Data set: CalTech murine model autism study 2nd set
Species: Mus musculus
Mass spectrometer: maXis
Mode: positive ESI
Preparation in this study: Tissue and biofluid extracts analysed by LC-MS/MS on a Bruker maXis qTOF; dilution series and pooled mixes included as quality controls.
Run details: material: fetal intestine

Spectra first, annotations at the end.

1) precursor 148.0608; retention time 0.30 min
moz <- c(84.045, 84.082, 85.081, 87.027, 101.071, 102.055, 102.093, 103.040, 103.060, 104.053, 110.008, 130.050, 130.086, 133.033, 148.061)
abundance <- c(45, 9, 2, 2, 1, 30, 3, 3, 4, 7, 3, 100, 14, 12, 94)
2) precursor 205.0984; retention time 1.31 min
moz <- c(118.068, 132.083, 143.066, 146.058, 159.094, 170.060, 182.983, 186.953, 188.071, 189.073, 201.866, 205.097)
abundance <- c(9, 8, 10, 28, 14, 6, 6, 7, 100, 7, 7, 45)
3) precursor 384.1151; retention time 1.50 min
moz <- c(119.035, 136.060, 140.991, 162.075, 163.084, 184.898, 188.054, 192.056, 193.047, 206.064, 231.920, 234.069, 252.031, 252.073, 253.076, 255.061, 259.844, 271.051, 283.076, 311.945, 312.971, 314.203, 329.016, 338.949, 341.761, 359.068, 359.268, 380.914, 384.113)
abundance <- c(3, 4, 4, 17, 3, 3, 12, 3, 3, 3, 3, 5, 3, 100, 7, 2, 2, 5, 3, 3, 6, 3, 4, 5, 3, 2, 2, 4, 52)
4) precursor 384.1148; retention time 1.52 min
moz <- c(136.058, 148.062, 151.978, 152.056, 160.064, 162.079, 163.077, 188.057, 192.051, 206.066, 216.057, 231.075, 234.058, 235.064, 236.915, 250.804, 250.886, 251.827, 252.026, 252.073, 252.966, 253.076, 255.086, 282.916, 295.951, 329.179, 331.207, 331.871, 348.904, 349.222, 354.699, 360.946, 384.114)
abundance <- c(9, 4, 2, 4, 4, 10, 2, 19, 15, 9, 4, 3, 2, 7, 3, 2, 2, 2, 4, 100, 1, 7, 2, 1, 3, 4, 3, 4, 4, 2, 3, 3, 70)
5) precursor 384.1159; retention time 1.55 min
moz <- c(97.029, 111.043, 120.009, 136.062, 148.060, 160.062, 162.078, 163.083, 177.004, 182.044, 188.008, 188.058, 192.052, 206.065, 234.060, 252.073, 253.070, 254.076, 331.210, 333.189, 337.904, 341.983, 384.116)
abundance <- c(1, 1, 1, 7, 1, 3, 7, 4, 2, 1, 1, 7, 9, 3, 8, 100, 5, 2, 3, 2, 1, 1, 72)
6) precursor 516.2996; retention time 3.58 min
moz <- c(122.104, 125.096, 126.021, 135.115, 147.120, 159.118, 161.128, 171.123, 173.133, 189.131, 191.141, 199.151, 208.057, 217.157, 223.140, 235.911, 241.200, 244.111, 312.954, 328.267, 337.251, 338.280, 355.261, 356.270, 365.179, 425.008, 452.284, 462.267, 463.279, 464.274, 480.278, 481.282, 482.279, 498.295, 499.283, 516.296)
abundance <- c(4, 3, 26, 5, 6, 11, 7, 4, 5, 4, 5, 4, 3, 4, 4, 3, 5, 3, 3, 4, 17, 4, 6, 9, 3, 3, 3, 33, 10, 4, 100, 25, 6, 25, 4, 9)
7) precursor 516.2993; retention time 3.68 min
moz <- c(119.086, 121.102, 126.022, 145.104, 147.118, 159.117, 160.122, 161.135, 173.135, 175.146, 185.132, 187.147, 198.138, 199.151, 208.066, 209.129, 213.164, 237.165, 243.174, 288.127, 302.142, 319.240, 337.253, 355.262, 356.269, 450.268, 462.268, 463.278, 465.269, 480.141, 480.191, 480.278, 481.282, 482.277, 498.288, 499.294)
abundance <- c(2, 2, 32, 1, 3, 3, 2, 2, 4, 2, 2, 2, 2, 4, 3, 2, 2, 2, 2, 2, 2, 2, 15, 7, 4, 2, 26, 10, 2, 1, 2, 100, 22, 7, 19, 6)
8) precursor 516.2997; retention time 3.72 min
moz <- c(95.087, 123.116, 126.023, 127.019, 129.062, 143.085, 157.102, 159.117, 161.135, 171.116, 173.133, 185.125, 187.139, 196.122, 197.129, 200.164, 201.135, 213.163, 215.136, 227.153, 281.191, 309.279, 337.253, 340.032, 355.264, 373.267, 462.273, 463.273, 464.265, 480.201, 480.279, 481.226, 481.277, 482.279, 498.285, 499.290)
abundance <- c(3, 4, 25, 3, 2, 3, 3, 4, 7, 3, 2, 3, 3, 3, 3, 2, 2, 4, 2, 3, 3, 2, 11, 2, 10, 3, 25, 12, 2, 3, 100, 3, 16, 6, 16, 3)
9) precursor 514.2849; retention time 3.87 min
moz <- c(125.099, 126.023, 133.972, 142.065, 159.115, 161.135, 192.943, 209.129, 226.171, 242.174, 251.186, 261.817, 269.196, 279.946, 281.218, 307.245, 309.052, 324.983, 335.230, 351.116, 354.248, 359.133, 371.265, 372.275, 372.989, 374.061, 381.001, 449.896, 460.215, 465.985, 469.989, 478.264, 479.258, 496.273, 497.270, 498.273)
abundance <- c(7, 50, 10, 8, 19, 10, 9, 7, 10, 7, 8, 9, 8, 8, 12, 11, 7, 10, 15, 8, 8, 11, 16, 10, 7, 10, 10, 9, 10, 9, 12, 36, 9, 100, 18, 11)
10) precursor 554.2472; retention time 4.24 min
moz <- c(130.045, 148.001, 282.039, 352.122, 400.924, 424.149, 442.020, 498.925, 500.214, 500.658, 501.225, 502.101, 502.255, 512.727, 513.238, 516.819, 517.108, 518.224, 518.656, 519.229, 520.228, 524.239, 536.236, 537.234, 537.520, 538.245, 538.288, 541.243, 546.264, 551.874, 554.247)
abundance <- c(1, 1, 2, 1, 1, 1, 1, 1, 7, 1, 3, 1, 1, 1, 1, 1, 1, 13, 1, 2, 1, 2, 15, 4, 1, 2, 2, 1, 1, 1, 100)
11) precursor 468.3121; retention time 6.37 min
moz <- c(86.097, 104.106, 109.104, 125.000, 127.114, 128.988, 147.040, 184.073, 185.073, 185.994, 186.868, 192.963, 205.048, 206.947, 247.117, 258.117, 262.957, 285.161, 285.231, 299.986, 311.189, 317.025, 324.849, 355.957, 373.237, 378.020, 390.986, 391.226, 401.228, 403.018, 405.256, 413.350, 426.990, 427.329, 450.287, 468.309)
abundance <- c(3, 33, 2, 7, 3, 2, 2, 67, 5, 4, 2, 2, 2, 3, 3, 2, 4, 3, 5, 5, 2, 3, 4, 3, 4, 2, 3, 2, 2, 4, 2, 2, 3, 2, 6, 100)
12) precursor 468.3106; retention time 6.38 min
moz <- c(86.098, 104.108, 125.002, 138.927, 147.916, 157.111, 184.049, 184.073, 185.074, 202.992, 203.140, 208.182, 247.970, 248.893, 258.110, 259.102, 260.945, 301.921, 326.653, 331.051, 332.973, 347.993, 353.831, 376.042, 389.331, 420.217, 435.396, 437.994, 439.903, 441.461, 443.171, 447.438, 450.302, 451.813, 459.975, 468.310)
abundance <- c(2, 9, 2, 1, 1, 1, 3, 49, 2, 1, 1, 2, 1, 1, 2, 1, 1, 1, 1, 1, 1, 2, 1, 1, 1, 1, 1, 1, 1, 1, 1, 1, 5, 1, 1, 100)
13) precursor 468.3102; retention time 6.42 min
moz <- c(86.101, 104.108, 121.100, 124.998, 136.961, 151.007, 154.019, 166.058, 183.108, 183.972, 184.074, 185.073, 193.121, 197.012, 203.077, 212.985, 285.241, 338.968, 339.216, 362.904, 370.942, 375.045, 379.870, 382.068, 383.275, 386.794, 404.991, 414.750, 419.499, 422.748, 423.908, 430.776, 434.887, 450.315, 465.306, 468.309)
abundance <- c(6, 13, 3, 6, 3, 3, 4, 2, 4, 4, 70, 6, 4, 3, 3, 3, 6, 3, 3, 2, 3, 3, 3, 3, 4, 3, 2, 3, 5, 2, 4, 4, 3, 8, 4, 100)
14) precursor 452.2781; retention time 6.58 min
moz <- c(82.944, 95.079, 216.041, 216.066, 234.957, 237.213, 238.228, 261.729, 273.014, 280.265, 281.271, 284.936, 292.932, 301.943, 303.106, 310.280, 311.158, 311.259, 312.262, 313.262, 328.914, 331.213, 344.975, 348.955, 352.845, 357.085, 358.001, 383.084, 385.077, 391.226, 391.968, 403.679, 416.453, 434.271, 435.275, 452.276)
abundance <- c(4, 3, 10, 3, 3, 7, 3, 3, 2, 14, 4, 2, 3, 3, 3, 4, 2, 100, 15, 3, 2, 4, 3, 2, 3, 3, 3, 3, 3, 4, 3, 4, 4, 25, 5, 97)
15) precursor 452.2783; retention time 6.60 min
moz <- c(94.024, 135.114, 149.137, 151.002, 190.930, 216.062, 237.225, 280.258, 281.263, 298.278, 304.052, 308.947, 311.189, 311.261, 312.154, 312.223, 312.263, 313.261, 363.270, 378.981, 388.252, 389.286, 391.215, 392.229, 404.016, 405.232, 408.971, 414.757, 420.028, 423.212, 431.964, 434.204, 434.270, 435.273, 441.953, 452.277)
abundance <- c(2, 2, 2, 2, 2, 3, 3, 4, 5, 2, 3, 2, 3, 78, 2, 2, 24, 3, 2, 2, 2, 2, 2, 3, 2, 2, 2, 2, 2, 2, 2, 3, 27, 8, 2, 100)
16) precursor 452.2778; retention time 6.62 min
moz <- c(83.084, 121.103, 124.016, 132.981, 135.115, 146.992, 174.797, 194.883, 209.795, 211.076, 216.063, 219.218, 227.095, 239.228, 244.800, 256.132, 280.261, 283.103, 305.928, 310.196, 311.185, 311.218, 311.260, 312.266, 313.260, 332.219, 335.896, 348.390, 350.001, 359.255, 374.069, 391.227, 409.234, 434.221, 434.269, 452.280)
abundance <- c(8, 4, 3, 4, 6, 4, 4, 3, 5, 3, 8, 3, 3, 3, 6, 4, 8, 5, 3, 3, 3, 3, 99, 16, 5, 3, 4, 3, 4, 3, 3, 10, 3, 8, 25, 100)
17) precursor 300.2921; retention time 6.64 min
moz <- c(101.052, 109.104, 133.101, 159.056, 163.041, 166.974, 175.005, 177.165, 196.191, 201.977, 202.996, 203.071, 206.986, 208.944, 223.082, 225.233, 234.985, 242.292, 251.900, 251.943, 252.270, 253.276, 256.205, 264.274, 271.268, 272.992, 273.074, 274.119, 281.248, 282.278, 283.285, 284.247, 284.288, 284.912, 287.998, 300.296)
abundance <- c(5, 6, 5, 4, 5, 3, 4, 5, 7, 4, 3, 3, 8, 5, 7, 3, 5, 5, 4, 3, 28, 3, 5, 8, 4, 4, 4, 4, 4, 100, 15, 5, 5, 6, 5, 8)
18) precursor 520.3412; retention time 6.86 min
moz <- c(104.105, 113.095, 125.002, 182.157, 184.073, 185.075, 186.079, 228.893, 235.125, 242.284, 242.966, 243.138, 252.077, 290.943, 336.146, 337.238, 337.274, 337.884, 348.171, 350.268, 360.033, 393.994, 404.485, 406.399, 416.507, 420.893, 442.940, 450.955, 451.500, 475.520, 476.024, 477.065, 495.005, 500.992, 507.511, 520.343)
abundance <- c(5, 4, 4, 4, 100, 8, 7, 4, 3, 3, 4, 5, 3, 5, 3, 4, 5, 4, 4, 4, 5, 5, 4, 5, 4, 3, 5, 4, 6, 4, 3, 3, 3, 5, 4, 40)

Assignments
1 (148.0608): C5H9NO4, seen as [M+H]+; assigned to glutamic acid, NC(CCC(=O)O)C(=O)O. Class: Carboxylic acids and derivatives.
Chance of each structure for C5H9NO4 [M+H]+: glutamic acid, NC(CCC(=O)O)C(=O)O (0.94) | something else (0.06)
Fragment ions: 84.045 C4H6NO+ (loss of CH2O2 + H2O) | 102.055 C4H8NO2+ (loss of CH2O2) | 130.050 C5H8NO3+ (loss of H2O) | 148.061 C5H10NO4+ (precursor)
2 (205.0984): Neutral formula C11H12N2O2 ([M+H]+); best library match Tryptophan, SMILES c12ccccc1[nH]cc2CC(N)C(=O)O. Alternative with the same formula: O=C(O)CNCc1c[nH]c2ccccc12.
Fragment ions: 170.060 C11H8NO+ (loss of H2O + NH3) | 188.071 C11H10NO2+ (loss of NH3) | 205.097 C11H13N2O2+ (precursor)
3 (384.1151): [M+H]+ of C14H17N5O8. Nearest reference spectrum S-N6-succinyladenosine, O=C(O)CC(Nc1ncnc2c1ncn2C1OC(CO)C(O)C1O)C(=O)O; the fit is partial, so an isomer is as likely.
Fragment ions: 252.073 C9H10N5O4+ | 384.113 C14H18N5O8+ (precursor)
4 (384.1148): Level 3: C14H17N5O8 | [M+H]+ | S-N6-succinyladenosine or isomer | O=C(O)CC(Nc1ncnc2c1ncn2C1OC(CO)C(O)C1O)C(=O)O.
Fragment ions: 206.066 C7H12NO6+ | 252.073 C9H10N5O4+ | 384.114 C14H18N5O8+ (precursor)
5 (384.1159): S-N6-succinyladenosine, C14H17N5O8, [M+H]+, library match (level 2). SMILES C1(O)C(CO)OC(n2cnc3c(NC(CC(=O)O)C(=O)O)ncnc32)C1O.
Fragment ions: 148.060 C5H10NO4+ | 162.078 C7H8N5+ | 163.083 C4H11N4O3+ | 188.058 C8H6N5O+ | 206.065 C7H12NO6+ | 252.073 C9H10N5O4+ (piece *n1cnc2c(NC(CC(=O)O)C(=O)O)ncnc21) | 384.116 C14H18N5O8+ (precursor)
6 (516.2996): Level 3: C26H45NO7S | [M+H]+ | taurohyocholic acid or isomer | O=S(=O)(O)CCNC(=O)CCC(C)C1CCC2C3C(O)C(O)C4CC(O)CCC4(C)C3CCC12C.
Fragment ions: 126.021 C2H8NO3S+ | 337.251 C24H33O+ | 355.261 C24H35O2+ | 462.267 C26H40NO4S+ (loss of 3 H2O) | 480.278 C26H42NO5S+ (loss of 2 H2O) | 516.296 C26H46NO7S+ (precursor)
7 (516.2993): Tentative: taurohyocholic acid (C26H45NO7S, [M+H]+), CC(CCC(=O)NCCS(=O)(=O)O)C1CCC2C3C(O)C(O)C4CC(O)CCC4(C)C3CCC12C, or a close isomer. Compound class: Steroids and steroid derivatives.
Fragment ions: 126.022 C2H8NO3S+ | 337.253 C24H33O+ | 355.262 C24H35O2+ | 450.268 C25H40NO4S+ (loss of CH6O3) | 462.268 C26H40NO4S+ (loss of 3 H2O) | 480.278 C26H42NO5S+ (loss of 2 H2O) | 498.288 C26H44NO6S+ (loss of H2O)
8 (516.2997): C26H45NO7S, [M+H]+: taurohyocholic acid or an isomer (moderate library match). CC(CCC(=O)NCCS(=O)(=O)O)C1CCC2C3C(O)C(O)C4CC(O)CCC4(C)C3CCC12C.
Fragment ions: 126.023 C2H8NO3S+ | 337.253 C24H33O+ | 355.264 C24H35O2+ | 463.273 C23H43O7S+ (loss of C3H3N) | 464.265 C22H42NO7S+ (loss of C4H4) | 480.279 C26H42NO5S+ (loss of 2 H2O)
9 (514.2849): Ion formula C26H44NO7S+; adduct and structure open. Class: Steroids and steroid derivatives. Confidence 0.93.
Fragment ions: 126.023 C2H8NO3S+ | 133.972 C2NO6+ | 142.065 C10H8N+ | 161.135 C9H21S+ | 192.943 C4HO7S+ | 242.174 C13H24NO3+ | 251.186 C12H27O5+ | 478.264 C26H40NO5S+ (loss of 2 H2O) | 496.273 C26H42NO6S+ (loss of H2O)
10 (554.2472): Formula only (level 4): ion C28H31F3N7O2+; adduct uncertain.
Fragment ions: 148.001 C5HF3NO+ | 352.122 C18H15FN5O2+ | 424.149 C21H17F3N7+ | 518.224 C28H28F2N6O2+• | 524.239 C27H29F3N7O+ (loss of CH2O) | 536.236 C28H29F3N7O+ (loss of H2O) | 554.247 C28H31F3N7O2+ (precursor)
11 (468.3121): Ion formula C22H47NO7P+; adduct and structure open. Class: Glycerophospholipids. Confidence 1.00.
Fragment ions: 104.106 C5H14NO+ | 125.000 C2H6O4P+ | 184.073 C5H15NO4P+ | 373.237 C16H38O7P+ (loss of C6H9N) | 468.309 C22H47NO7P+ (precursor)
12 (468.3106): Fragments are those of a lysophosphatidylcholine. Mass fits LPC 14:0, C22H46NO7P, as [M+H]+.
Fragment ions: 104.108 C5H14NO+ | 184.073 C5H15NO4P+ | 450.302 C22H45NO6P+ (loss of H2O) | 468.310 C22H47NO7P+ (precursor)
13 (468.3102): Fragments are those of a lysophosphatidylcholine. Mass fits LPC 14:0, C22H46NO7P, as [M+H]+.
Fragment ions: 104.108 C5H14NO+ | 184.074 C5H15NO4P+ | 285.241 C17H33O3+ | 468.309 C22H47NO7P+ (precursor)
14 (452.2781): [M+H]+ of LPE 16:1, C21H42NO7P (rule-based lipid annotation).
Fragment ions: 216.041 C8H11NO4P+ | 280.265 C18H34NO+ | 311.259 C19H35O3+ | 391.226 C19H36O6P+ (loss of C2H7NO) | 434.271 C21H41NO6P+ (loss of H2O) | 452.276 C21H43NO7P+ (precursor)
15 (452.2783): Lipid: LPE 16:1 (C21H42NO7P, [M+H]+).
Fragment ions: 311.261 C19H35O3+ | 434.270 C21H41NO6P+ (loss of H2O) | 452.277 C21H43NO7P+ (precursor)
16 (452.2778): Level 3: LPE 16:1 | C21H42NO7P | [M+H]+.
Fragment ions: 216.063 C5H15NO6P+ | 311.260 C19H35O3+ | 391.227 C19H36O6P+ (loss of C2H7NO) | 434.269 C21H41NO6P+ (loss of H2O) | 452.280 C21H43NO7P+ (precursor)
17 (300.2921): Ion formula C18H38NO2+; adduct and structure open.
Fragment ions: 133.101 C10H13+ | 252.270 C17H34N+ (loss of CH4O2) | 282.278 C18H36NO+ (loss of H2O)
18 (520.3412): Likely formula C26H50NO7P ([M+H]+, ion C26H51NO7P+). Class: Glycerophospholipids.
Fragment ions: 184.073 C5H15NO4P+ | 337.274 C21H37O3+ | 520.343 C26H51NO7P+ (precursor)
